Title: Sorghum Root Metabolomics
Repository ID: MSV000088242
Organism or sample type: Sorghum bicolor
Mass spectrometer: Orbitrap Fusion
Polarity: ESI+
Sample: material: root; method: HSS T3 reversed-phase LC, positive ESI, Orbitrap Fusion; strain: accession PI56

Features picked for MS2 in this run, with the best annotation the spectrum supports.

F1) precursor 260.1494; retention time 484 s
96.0808   7 = C6H10N+; 114.0908   100 = C6H12NO+; 214.1434   24 = C11H20NO3+
Likely formula C12H21NO5 ([M+H]+, ion C12H22NO5+). Confidence 0.98.
Possible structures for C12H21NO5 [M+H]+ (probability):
  6-(5-carboxypentylamino)-6-oxohexanoic acid, O=C(O)CCCCCNC(=O)CCCCC(=O)O, p=0.46
  6-(6-aminohexanoyloxy)-6-oxohexanoic acid, NCCCCCC(=O)OC(=O)CCCCC(=O)O, p=0.07
  not listed, p=0.47

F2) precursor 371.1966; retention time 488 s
103.0541   11 = C8H7+; 105.0697   10 = C8H9+; 107.0489   5 = C7H7O+; 131.0490   7 = C9H7O+; 136.0756   27 = C8H10NO+; 162.0549   100 = C9H8NO2+; 165.0546   13 = C9H9O3+; 182.0809   8 = C9H12NO3+; 208.0605   22 = C10H10NO4+; 221.0962   5 = C16H13O+; 238.1228   11 = C16H16NO+; 266.1179   16; 270.1134   8; 284.1285   12; 312.1237   4; 371.1967   38 = C21H27N2O4+ (precursor)
The ion is C21H27N2O4+. Confidence 0.99.

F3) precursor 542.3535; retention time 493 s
326.2684   24; 344.2792   71 = C19H38NO4+; 362.2898   83 = C19H40NO5+; 380.3004   100 = C19H42NO6+; 524.3403   5 = C25H50NO10+; 542.3521   14 = C25H52NO11+ (precursor)
Likely formula C25H51NO11 ([M+H]+, ion C25H52NO11+). Confidence 0.93.

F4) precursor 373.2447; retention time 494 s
83.0605   7 = C4H7N2+; 84.0440   5 = C4H6NO+; 86.0960   100 = C5H12N+; 129.0654   18 = C5H9N2O2+; 132.1013   9 = C6H14NO2+; 137.0591   8 = C8H9O2+; 157.1333   53 = C8H17N2O+; 169.1337   8 = C9H17N2O+; 185.1280   6 = C9H17N2O2+; 189.1229   11 = C8H17N2O3+; 192.8639   5; 196.1441   65 = C10H18N3O+; 197.1282   42 = C10H17N2O2+; 199.1796   6 = C11H23N2O+; 201.0544   35 = C12H9O3+; 214.1540   18 = C10H20N3O2+; 233.0585   7; 250.0651   5; 265.0851   7; 291.0565   4; 359.2366   6
Likely formula C17H32N4O5 ([M+H]+, ion C17H33N4O5+). Confidence 0.98.

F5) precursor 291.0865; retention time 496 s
95.0724   5; 161.0602   15; 170.8761   5; 189.0544   100 = C11H9O3+; 196.8915   5; 203.1062   30 = C13H15O2+; 207.0653   17 = C11H11O4+; 233.1002   6; 273.3285   5; 273.8758   6
The ion is C15H15O6+. Confidence 1.00.

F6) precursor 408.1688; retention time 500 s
140.0525   8 = C7H10NS+; 168.0473   10 = C8H10NOS+; 192.0839   6 = C11H14NS+; 210.0945   100 = C11H16NOS+; 228.1051   20 = C11H18NO2S+; 246.1162   5
Likely formula C17H29NO8S ([M+H]+, ion C17H30NO8S+). Confidence 0.92.

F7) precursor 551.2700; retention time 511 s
85.0280   5 = C4H5O2+; 93.0694   9 = C7H9+; 95.0851   11 = C7H11+; 99.0801   11 = C6H11O+; 107.0487   5 = C7H7O+; 107.0851   19 = C8H11+; 109.0648   6 = C7H9O+; 109.1008   6 = C8H13+; 121.0643   14 = C8H9O+; 121.1006   24 = C9H13+; 123.0800   14 = C8H11O+; 125.0958   7 = C8H13O+; 131.0852   6 = C10H11+; 133.1010   15 = C10H13+; 135.0800   18 = C9H11O+; 135.1165   6 = C10H15+; 137.0960   6 = C9H13O+; 147.1165   6 = C11H15+; 149.0958   78 = C10H13O+; 149.1323   25 = C11H17+; 151.1115   25 = C10H15O+; 153.0910   8 = C9H13O2+; 163.1478   50 = C12H19+; 173.1322   52 = C13H17+; 191.1427   100 = C13H19O+; 209.1534   84 = C13H21O2+
The ion is C25H43O13+. Confidence 1.00.

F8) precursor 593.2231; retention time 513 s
92.1048   4; 97.0645   4 = C6H9O+; 127.0387   6 = C6H7O3+; 135.0801   11 = C9H11O+; 137.0589   5 = C8H9O2+; 141.8208   4; 165.0537   4 = C9H9O3+; 235.1328   13 = C14H19O3+; 269.0805   100 = C16H13O4+
Ion formula probably C29H37O13+. Confidence 0.71.

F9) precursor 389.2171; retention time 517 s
81.0698   9 = C6H9+; 83.0490   5 = C5H7O+; 85.0647   6 = C5H9O+; 93.0697   14 = C7H9+; 95.0854   21 = C7H11+; 97.0646   4 = C6H9O+; 99.0803   18 = C6H11O+; 105.0697   6 = C8H9+; 107.0490   6 = C7H7O+; 107.0854   43 = C8H11+; 109.0646   10 = C7H9O+; 109.1011   15 = C8H13+; 111.0802   5 = C7H11O+; 119.0854   4 = C9H11+; 121.0647   21 = C8H9O+; 121.1010   39 = C9H13+; 123.0803   23 = C8H11O+; 123.1168   4 = C9H15+; 125.0959   12 = C8H13O+; 131.0854   16 = C10H11+; 133.1010   30 = C10H13+; 135.0803   23 = C9H11O+; 135.1167   9 = C10H15+; 137.0959   12 = C9H13O+; 139.1117   6 = C9H15O+; 145.1013   5 = C11H13+; 147.1167   14 = C11H15+; 149.0960   100 = C10H13O+; 149.1323   35 = C11H17+; 151.1117   40 = C10H15O+; 153.0909   14 = C9H13O2+; 163.1117   6 = C11H15O+; 163.1480   45 = C12H19+; 173.1324   51 = C13H17+; 191.1429   71 = C13H19O+; 209.1535   39 = C13H21O2+
Likely formula C19H32O8 ([M+H]+, ion C19H33O8+). Likely class: Fatty Acyls. Confidence 0.97.

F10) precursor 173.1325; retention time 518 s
91.0541   25 = C7H7+; 105.0698   21 = C8H9+; 115.0542   4 = C9H7+; 116.0620   8; 117.0698   12 = C9H9+; 119.0855   21 = C9H11+; 128.0620   4; 129.0698   30 = C10H9+; 130.0776   9; 131.0854   100 = C10H11+; 133.1011   4 = C10H13+; 143.0855   56 = C11H11+; 144.0934   19 = C11H12+•; 145.1012   38 = C11H13+; 156.0934   6; 158.1090   42 = C12H14+•; 173.1326   21 = C13H17+ (precursor)
The ion is C13H17+. Confidence 1.00.

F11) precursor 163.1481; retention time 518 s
81.0695   16 = C6H9+; 91.0538   26 = C7H7+; 93.0695   39 = C7H9+; 95.0487   7; 95.0851   21 = C7H11+; 105.0694   18 = C8H9+; 107.0851   100 = C8H11+; 109.0643   10; 119.0850   6 = C9H11+; 121.1007   26 = C9H13+; 135.1164   9 = C10H15+; 163.1477   6 = C12H19+ (precursor)
The ion is C12H19+. Confidence 1.00.

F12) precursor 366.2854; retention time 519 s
81.0694   12 = C6H9+; 90.0544   22 = C3H8NO2+; 93.0697   5 = C7H9+; 95.0848   17 = C7H11+; 102.0542   6 = C4H8NO2+; 107.0849   7 = C8H11+; 109.1005   9 = C8H13+; 119.0853   5 = C9H11+; 121.1005   13 = C9H13+; 123.1161   4 = C9H15+; 132.0653   5 = C5H10NO3+; 133.1003   7 = C10H13+; 135.1163   10 = C10H15+; 147.1162   5 = C11H15+; 234.2225   4; 246.2214   6 = C17H28N+; 258.2203   6; 268.2260   5 = C16H30NO2+; 270.2074   4; 276.2318   38 = C18H30NO+; 294.2426   51 = C18H32NO2+; 312.2532   100 = C18H34NO3+; 330.2638   72; 348.2743   20 = C18H38NO5+; 366.2825   6 = C18H40NO6+ (precursor)
Likely formula C18H39NO6 ([M+H]+, ion C18H40NO6+). Confidence 0.95.

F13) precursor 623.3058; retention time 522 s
81.0330   9 = C5H5O+; 85.0279   15 = C4H5O2+; 95.0852   4 = C7H11+; 99.0435   12 = C5H7O2+; 103.0384   28 = C4H7O3+; 109.0280   20 = C6H5O2+; 127.0385   100 = C6H7O3+; 145.0488   6 = C6H9O4+; 173.1322   5 = C13H17+; 187.0599   11 = C8H11O5+; 197.1334   5; 203.1426   13 = C14H19O+; 243.2098   12 = C18H27+; 253.0712   7; 253.1947   49 = C19H25+; 271.0819   5; 271.2056   38 = C19H27O+; 281.1891   5 = C20H25O+; 299.2007   29
The ion is C32H47O12+. Confidence 0.95.

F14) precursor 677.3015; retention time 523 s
85.0280   13 = C4H5O2+; 97.0281   6 = C5H5O2+; 99.0437   10 = C5H7O2+; 99.0802   5 = C6H11O+; 103.0385   18 = C4H7O3+; 107.0852   10 = C8H11+; 109.0279   22 = C6H5O2+; 109.1010   5 = C8H13+; 121.0641   5 = C8H9O+; 121.1007   11 = C9H13+; 123.0801   5 = C8H11O+; 125.0960   4 = C8H13O+; 127.0385   100 = C6H7O3+; 133.1004   6 = C10H13+; 135.0806   7 = C9H11O+; 145.0373   4; 145.0491   26 = C6H9O4+; 149.0958   35 = C10H13O+; 149.1320   11 = C11H17+; 151.1112   9 = C10H15O+; 153.0912   4 = C9H13O2+; 163.0592   4 = C6H11O5+; 163.1476   18 = C12H19+; 173.1318   17 = C13H17+; 187.0597   16 = C8H11O5+; 191.1426   46 = C13H19O+; 205.0705   7 = C8H13O6+; 209.1533   37 = C13H21O2+; 229.0707   5 = C10H13O6+; 253.0713   9; 271.0810   14 = C12H15O7+
The ion is C31H49O16+. Confidence 0.98.

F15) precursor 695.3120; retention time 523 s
85.0279   18 = C4H5O2+; 95.0849   5 = C7H11+; 97.0281   7 = C5H5O2+; 99.0800   5 = C6H11O+; 103.0385   19 = C4H7O3+; 109.0279   24 = C6H5O2+; 121.0644   8 = C8H9O+; 121.1006   8 = C9H13+; 123.0804   5 = C8H11O+; 127.0385   100 = C6H7O3+; 133.1005   7 = C10H13+; 135.0797   6 = C9H11O+; 145.0492   28 = C6H9O4+; 147.1173   4; 149.0958   34 = C10H13O+; 149.1321   8 = C11H17+; 151.1112   5 = C10H15O+; 163.0609   5; 163.1479   19 = C12H19+; 169.0493   7 = C8H9O4+; 173.1319   15 = C13H17+; 187.0598   20 = C8H11O5+; 191.1426   49 = C13H19O+; 209.1531   38 = C13H21O2+; 235.0599   6 = C12H11O5+; 253.0705   11 = C12H13O6+; 263.2619   4; 271.0811   21 = C12H15O7+; 415.1254   13
Likely formula C31H50O17 ([M+H]+, ion C31H51O17+). Likely class: Saccharolipids. Confidence 0.95.

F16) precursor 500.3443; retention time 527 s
86.0961   16 = C5H12N+; 185.1645   97 = C10H21N2O+; 189.1231   12 = C8H17N2O3+; 213.1594   100 = C11H21N2O2+; 229.1535   5 = C11H21N2O3+
Likely formula C24H45N5O6 ([M+H]+, ion C24H46N5O6+). Confidence 0.99.
Possible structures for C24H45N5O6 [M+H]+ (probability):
  CC(C)CC(N)C(=O)NC(C(=O)NC(C(=O)NC(CC(C)C)C(=O)NCC(=O)O)C(C)C)C(C)C (in silico), p=0.06
  CCC(C)C(NC(=O)C(N)C(C)C)C(=O)NC(C(=O)NC(C(=O)NCC(=O)O)C(C)CC)C(C)C, p=0.04
  not listed, p=0.90

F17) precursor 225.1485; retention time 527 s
81.0694   11 = C6H9+; 83.0488   6 = C5H7O+; 91.0538   5 = C7H7+; 93.0695   9 = C7H9+; 95.0851   37 = C7H11+; 97.0643   5 = C6H9O+; 105.0694   31 = C8H9+; 107.0851   20 = C8H11+; 109.0644   12 = C7H9O+; 109.1005   5 = C8H13+; 119.0851   30 = C9H11+; 121.1007   20 = C9H13+; 123.0800   66 = C8H11O+; 123.1163   16 = C9H15+; 131.0849   11 = C10H11+; 133.0644   19; 133.1008   12 = C10H13+; 135.0800   5 = C9H11O+; 137.0958   9 = C9H13O+; 143.0852   9 = C11H11+; 145.1009   10 = C11H13+; 147.0801   15 = C10H11O+; 147.1165   20 = C11H15+; 149.0958   100 = C10H13O+; 151.0750   22 = C9H11O2+; 156.0931   17 = C12H12+•; 159.0801   4 = C11H11O+; 160.0879   6; 161.0960   10 = C11H13O+; 161.1321   35 = C12H17+; 165.1272   14 = C11H17O+; 171.1167   22 = C13H15+; 174.1037   26 = C12H14O+•; 189.1272   64 = C13H17O+; 207.1377   6 = C13H19O2+
Likely formula C13H20O3 ([M+H]+, ion C13H21O3+). Confidence 0.96.

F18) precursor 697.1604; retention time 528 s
287.0548   100 = C15H11O6+; 329.0649   7 = C17H13O7+; 449.1071   46 = C21H21O11+
Likely formula C30H32O19 ([M+H]+, ion C30H33O19+). Likely class: Flavonoids. Confidence 0.95.
Possible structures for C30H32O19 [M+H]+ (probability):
  O=C(O)CC(=O)OCC1OC(OCC2OC(Oc3c(-c4ccc(O)cc4)oc4cc(O)cc(O)c4c3=O)C(O)C(O)C2O)C(O)C(O)C1O (in silico), p=0.09
  O=C(O)CC(=O)OCC1OC(Oc2c(-c3ccc(OC4OC(CO)C(O)C(O)C4O)cc3)oc3cc(O)cc(O)c3c2=O)C(O)C(O)C1O (in silico), p=0.04
  Kaempferol 3-(6''-malonylglucoside)-7-glucoside, O=C(O)CC(=O)OCC1OC(Oc2c(-c3ccc(O)cc3)oc3cc(OC4OC(CO)C(O)C(O)C4O)cc(O)c3c2=O)C(O)C(O)C1O, p=0.04
  not listed, p=0.83
